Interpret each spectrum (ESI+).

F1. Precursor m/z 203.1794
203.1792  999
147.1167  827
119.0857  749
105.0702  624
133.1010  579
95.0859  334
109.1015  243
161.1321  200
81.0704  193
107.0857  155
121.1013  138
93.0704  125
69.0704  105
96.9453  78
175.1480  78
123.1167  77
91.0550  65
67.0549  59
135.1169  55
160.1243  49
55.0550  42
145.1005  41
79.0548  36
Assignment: The ion is C15H23+. Estimated probability 1.00.
Annotated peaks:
- 55.0550 C4H7+
- 67.0549 C5H7+
- 69.0704 C5H9+
- 79.0548 C6H7+
- 81.0704 C6H9+
- 91.0550 C7H7+
- 93.0704 C7H9+
- 95.0859 C7H11+
- 105.0702 C8H9+
- 107.0857 C8H11+
- 109.1015 C8H13+
- 119.0857 C9H11+
- 121.1013 C9H13+
- 123.1167 C9H15+
- 133.1010 C10H13+
- 135.1169 C10H15+
- 145.1005 C11H13+
- 147.1167 C11H15+
- 161.1321 C12H17+
- 175.1480 C13H19+
- 203.1792 C15H23+ (precursor)

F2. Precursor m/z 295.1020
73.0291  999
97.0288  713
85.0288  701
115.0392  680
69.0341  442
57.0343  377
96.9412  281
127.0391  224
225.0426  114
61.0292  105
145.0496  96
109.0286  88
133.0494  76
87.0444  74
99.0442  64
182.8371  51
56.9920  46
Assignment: The ion is C11H19O9+. Estimated probability 1.00.
Annotated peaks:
- 57.0343 C3H5O+
- 61.0292 C2H5O2+
- 69.0341 C4H5O+
- 73.0291 C3H5O2+
- 85.0288 C4H5O2+
- 87.0444 C4H7O2+
- 97.0288 C5H5O2+
- 99.0442 C5H7O2+
- 109.0286 C6H5O2+
- 115.0392 C5H7O3+
- 127.0391 C6H7O3+
- 133.0494 C5H9O4+
- 145.0496 C6H9O4+

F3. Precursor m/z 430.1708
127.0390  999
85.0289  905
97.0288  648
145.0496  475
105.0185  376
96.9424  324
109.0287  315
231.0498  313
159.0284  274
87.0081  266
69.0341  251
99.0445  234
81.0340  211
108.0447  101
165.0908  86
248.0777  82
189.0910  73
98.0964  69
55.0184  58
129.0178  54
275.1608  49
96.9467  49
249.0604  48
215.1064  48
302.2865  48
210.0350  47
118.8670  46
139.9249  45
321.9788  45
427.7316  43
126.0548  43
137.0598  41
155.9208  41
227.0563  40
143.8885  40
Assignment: Likely formula C19H24O10 ([M+NH4]+, ion C19H28NO10+). Estimated probability 0.96.
Annotated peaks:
- 55.0184 C3H3O+
- 69.0341 C4H5O+
- 81.0340 C5H5O+
- 85.0289 C4H5O2+
- 87.0081 C3H3O3+
- 97.0288 C5H5O2+
- 99.0445 C5H7O2+
- 105.0185 C3H5O4+
- 109.0287 C6H5O2+
- 127.0390 C6H7O3+
- 129.0178 C5H5O4+
- 137.0598 C8H9O2+
- 145.0496 C6H9O4+
- 159.0284 C6H7O5+
- 165.0908 C10H13O2+
- 189.0910 C12H13O2+
- 215.1064 C14H15O2+
- 227.0563 C10H11O6+
- 231.0498 C9H11O7+
- 248.0777 C9H14NO7+
- 249.0604 C9H13O8+
Ranked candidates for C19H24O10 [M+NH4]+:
- 0.26 C=CCc1ccc(OC2OC(COC(=O)CC(=O)O)C(O)C(O)C2O)c(OC)c1
- 0.74 none of these

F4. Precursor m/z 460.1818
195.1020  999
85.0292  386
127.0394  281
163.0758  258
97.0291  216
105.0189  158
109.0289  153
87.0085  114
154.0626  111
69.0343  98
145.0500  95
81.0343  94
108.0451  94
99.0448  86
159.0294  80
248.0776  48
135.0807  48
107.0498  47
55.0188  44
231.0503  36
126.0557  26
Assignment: Likely formula C20H26O11 ([M+NH4]+, ion C20H30NO11+). Estimated probability 1.00.
Annotated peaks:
- 55.0188 C3H3O+
- 69.0343 C4H5O+
- 81.0343 C5H5O+
- 85.0292 C4H5O2+
- 87.0085 C3H3O3+
- 97.0291 C5H5O2+
- 99.0448 C5H7O2+
- 105.0189 C3H5O4+
- 107.0498 C7H7O+
- 109.0289 C6H5O2+
- 127.0394 C6H7O3+
- 135.0807 C9H11O+
- 145.0500 C6H9O4+
- 154.0626 C8H10O3+•
- 159.0294 C6H7O5+
- 163.0758 C10H11O2+
- 195.1020 C11H15O3+
- 248.0776 C9H14NO7+
Ranked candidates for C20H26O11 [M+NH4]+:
- 0.11 C=CCc1cc(OC)c(OC2OC(COC(=O)CC(=O)O)C(O)C(O)C2O)c(OC)c1 (in silico)
- 0.89 none of these

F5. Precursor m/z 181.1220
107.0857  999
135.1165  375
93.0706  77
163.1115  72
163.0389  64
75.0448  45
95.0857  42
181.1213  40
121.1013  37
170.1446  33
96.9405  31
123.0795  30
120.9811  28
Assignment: Likely formula C11H16O2 ([M+H]+, ion C11H17O2+). Class: Benzofurans. Estimated probability 0.95.
Annotated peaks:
- 75.0448 C3H7O2+
- 93.0706 C7H9+
- 95.0857 C7H11+
- 107.0857 C8H11+
- 135.1165 C10H15+
- 163.1115 C11H15O+
- 181.1213 C11H17O2+ (precursor)

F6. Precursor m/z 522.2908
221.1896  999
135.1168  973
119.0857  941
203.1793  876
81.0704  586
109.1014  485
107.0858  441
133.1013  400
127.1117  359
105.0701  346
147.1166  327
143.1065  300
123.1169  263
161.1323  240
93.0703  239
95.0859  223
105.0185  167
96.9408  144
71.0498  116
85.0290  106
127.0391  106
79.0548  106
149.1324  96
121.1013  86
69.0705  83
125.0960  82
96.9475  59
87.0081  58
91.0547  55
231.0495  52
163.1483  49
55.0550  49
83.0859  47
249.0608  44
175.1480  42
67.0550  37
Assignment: Likely formula C24H40O11 ([M+NH4]+, ion C24H44NO11+). Estimated probability 0.95.
Annotated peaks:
- 55.0550 C4H7+
- 69.0705 C5H9+
- 71.0498 C4H7O+
- 79.0548 C6H7+
- 81.0704 C6H9+
- 83.0859 C6H11+
- 85.0290 C4H5O2+
- 87.0081 C3H3O3+
- 91.0547 C7H7+
- 93.0703 C7H9+
- 95.0859 C7H11+
- 105.0185 C3H5O4+
- 105.0701 C8H9+
- 107.0858 C8H11+
- 109.1014 C8H13+
- 119.0857 C9H11+
- 121.1013 C9H13+
- 123.1169 C9H15+
- 125.0960 C8H13O+
- 127.0391 C6H7O3+
- 127.1117 C8H15O+
- 133.1013 C10H13+
- 135.1168 C10H15+
- 143.1065 C8H15O2+
- 147.1166 C11H15+
- 149.1324 C11H17+
- 161.1323 C12H17+
- 163.1483 C12H19+
- 175.1480 C13H19+
- 203.1793 C15H23+
- 221.1896 C15H25O+
- 231.0495 C9H11O7+
- 249.0608 C9H13O8+

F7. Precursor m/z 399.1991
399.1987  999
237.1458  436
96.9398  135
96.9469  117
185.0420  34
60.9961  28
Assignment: The ion is C18H32NaO8+. Estimated probability 0.96.
Annotated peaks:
- 185.0420 C6H10NaO5+
- 237.1458 C12H22NaO3+
- 399.1987 C18H32NaO8+ (precursor)

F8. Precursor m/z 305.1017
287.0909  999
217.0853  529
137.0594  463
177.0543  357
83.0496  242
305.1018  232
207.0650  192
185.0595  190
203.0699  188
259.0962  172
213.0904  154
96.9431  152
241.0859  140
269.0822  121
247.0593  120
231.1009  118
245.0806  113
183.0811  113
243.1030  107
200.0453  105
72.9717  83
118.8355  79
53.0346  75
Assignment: The ion is C16H17O6+. Estimated probability 0.97.
Annotated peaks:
- 83.0496 C5H7O+
- 137.0594 C8H9O2+
- 177.0543 C10H9O3+
- 183.0811 C13H11O+
- 185.0595 C12H9O2+
- 203.0699 C12H11O3+
- 207.0650 C11H11O4+
- 213.0904 C14H13O2+
- 217.0853 C13H13O3+
- 231.1009 C14H15O3+
- 241.0859 C15H13O3+
- 245.0806 C14H13O4+
- 259.0962 C15H15O4+
- 269.0822 C16H13O4+
- 287.0909 C16H15O5+
- 305.1018 C16H17O6+ (precursor)

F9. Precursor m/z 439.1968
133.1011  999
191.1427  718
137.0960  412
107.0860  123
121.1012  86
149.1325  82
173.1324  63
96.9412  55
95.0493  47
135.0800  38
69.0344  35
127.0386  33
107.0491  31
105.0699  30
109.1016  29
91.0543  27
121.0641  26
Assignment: The ion is C22H31O9+. Estimated probability 0.94.
Annotated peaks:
- 95.0493 C6H7O+
- 107.0860 C8H11+
- 121.1012 C9H13+
- 133.1011 C10H13+
- 137.0960 C9H13O+
- 149.1325 C11H17+
- 173.1324 C13H17+
- 191.1427 C13H19O+

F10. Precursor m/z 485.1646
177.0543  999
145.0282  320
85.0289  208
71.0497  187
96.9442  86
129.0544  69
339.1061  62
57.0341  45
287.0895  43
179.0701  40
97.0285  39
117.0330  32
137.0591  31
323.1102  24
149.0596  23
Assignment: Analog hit: 6-methoxy-7-[3,4,5-trihydroxy-6-[(3,4,5-trihydroxy-6-methyloxan-2-yl)oxymethyl]oxan-2-yl]oxychromen-2-one | COc1cc2ccc(=O)oc2cc1OC1OC(COC2OC(C)C(O)C(O)C2O)C(O)C(O)C1O | [M+H]+ | delta -15.9949 | -O. Ion C22H29O12+, neutral C22H28O12. The link is tentative. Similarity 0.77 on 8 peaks.
Annotated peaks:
- 57.0341 C3H5O+
- 71.0497 C4H7O+
- 85.0289 C4H5O2+
- 117.0330 C8H5O+
- 129.0544 C6H9O3+
- 137.0591 C8H9O2+
- 149.0596 C9H9O2+
- 177.0543 C10H9O3+

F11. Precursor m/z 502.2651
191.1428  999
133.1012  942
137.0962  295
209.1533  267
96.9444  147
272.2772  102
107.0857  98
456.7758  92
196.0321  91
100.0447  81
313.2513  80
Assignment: Likely formula C24H36O10 ([M+NH4]+, ion C24H40NO10+). Class: Fatty Acyls. Estimated probability 0.96.
Annotated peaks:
- 107.0857 C8H11+
- 133.1012 C10H13+
- 137.0962 C9H13O+
- 191.1428 C13H19O+
- 209.1533 C13H21O2+

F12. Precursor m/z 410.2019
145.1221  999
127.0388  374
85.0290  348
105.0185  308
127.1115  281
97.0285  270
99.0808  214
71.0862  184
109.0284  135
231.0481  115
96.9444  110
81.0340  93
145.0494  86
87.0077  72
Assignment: Likely formula C17H28O10 ([M+NH4]+, ion C17H32NO10+). Estimated probability 0.98.
Annotated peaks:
- 71.0862 C5H11+
- 81.0340 C5H5O+
- 85.0290 C4H5O2+
- 87.0077 C3H3O3+
- 97.0285 C5H5O2+
- 99.0808 C6H11O+
- 105.0185 C3H5O4+
- 109.0284 C6H5O2+
- 127.0388 C6H7O3+
- 127.1115 C8H15O+
- 145.0494 C6H9O4+
- 145.1221 C8H17O2+
Ranked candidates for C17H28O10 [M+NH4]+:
- 0.21 CCCCCC(=O)CCOC1OC(COC(=O)CC(=O)O)C(O)C(O)C1O (in silico)
- 0.79 none of these

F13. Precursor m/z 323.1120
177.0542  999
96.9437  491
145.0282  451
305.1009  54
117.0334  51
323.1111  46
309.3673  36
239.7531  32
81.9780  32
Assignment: The ion is C16H19O7+. Estimated probability 0.99.
Annotated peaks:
- 117.0334 C8H5O+
- 145.0282 C9H5O2+
- 177.0542 C10H9O3+
- 323.1111 C16H19O7+ (precursor)

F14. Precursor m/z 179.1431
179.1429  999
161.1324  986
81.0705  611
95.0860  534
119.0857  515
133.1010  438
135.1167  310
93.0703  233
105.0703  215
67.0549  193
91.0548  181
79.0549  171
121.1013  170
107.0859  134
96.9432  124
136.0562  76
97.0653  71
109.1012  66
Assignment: The ion is C12H19O+. Estimated probability 1.00.
Annotated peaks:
- 67.0549 C5H7+
- 79.0549 C6H7+
- 81.0705 C6H9+
- 91.0548 C7H7+
- 93.0703 C7H9+
- 95.0860 C7H11+
- 97.0653 C6H9O+
- 105.0703 C8H9+
- 107.0859 C8H11+
- 109.1012 C8H13+
- 119.0857 C9H11+
- 121.1013 C9H13+
- 133.1010 C10H13+
- 135.1167 C10H15+
- 161.1324 C12H17+
- 179.1429 C12H19O+ (precursor)

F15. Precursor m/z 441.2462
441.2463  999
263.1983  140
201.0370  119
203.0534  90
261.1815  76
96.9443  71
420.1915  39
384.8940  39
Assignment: Likely formula C21H38O8 ([M+Na]+, ion C21H38NaO8+). Estimated probability 0.96.
Annotated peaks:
- 201.0370 C6H10NaO6+
- 203.0534 C6H12NaO6+
- 263.1983 C15H28NaO2+
- 441.2463 C21H38NaO8+ (precursor)

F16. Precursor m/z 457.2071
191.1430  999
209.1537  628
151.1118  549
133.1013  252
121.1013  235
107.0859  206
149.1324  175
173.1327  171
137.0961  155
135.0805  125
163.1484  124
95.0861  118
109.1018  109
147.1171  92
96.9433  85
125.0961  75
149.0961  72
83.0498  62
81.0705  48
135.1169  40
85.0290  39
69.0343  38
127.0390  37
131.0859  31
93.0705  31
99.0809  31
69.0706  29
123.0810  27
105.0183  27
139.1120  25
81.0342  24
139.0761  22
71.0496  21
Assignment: The ion is C22H33O10+. Estimated probability 0.95.
Annotated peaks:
- 81.0705 C6H9+
- 83.0498 C5H7O+
- 95.0861 C7H11+
- 107.0859 C8H11+
- 109.1018 C8H13+
- 121.1013 C9H13+
- 125.0961 C8H13O+
- 133.1013 C10H13+
- 135.0805 C9H11O+
- 135.1169 C10H15+
- 137.0961 C9H13O+
- 147.1171 C11H15+
- 149.0961 C10H13O+
- 149.1324 C11H17+
- 151.1118 C10H15O+
- 163.1484 C12H19+
- 173.1327 C13H17+
- 191.1430 C13H19O+
- 209.1537 C13H21O2+

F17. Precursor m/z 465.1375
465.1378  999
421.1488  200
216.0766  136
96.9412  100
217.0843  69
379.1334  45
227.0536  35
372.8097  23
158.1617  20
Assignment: Likely formula C20H26O11 ([M+Na]+, ion C20H26NaO11+). Estimated probability 0.93.
Annotated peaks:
- 216.0766 C11H13NaO3+•
- 217.0843 C11H14NaO3+
- 227.0536 C8H12NaO6+
- 421.1488 C19H26NaO9+
- 465.1378 C20H26NaO11+ (precursor)
Ranked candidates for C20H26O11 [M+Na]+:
- 0.18 CC=Cc1cc(OC)c(OC2OC(COC(=O)CC(=O)O)C(O)C(O)C2O)c(OC)c1 (in silico)
- 0.82 none of these

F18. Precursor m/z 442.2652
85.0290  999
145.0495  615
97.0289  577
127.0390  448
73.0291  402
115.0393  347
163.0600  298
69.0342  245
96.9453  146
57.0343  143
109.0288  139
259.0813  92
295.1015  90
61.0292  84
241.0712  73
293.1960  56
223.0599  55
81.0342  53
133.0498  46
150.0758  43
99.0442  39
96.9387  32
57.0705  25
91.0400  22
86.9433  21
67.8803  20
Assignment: 2-octoxy-6-[[(2S,3R,4S,5R)-3,4,5-trihydroxyoxan-2-yl]oxymethyl]oxane-3,4,5-triol, C19H36O10, [M+NH4]+, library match (level 2). SMILES CCCCCCCCOC1OC(COC2OCC(O)C(O)C2O)C(O)C(O)C1O Regioisomers cannot be ruled out by MS2. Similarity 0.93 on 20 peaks.
Annotated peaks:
- 57.0343 C3H5O+
- 61.0292 C2H5O2+
- 69.0342 C4H5O+
- 73.0291 C3H5O2+
- 81.0342 C5H5O+
- 85.0290 C4H5O2+
- 91.0400 C3H7O3+
- 97.0289 C5H5O2+
- 99.0442 C5H7O2+
- 109.0288 C6H5O2+
- 115.0393 C5H7O3+
- 127.0390 C6H7O3+
- 133.0498 C5H9O4+
- 145.0495 C6H9O4+
- 150.0758 C5H12NO4+
- 163.0600 C6H11O5+
- 223.0599 C11H11O5+
- 241.0712 C11H13O6+
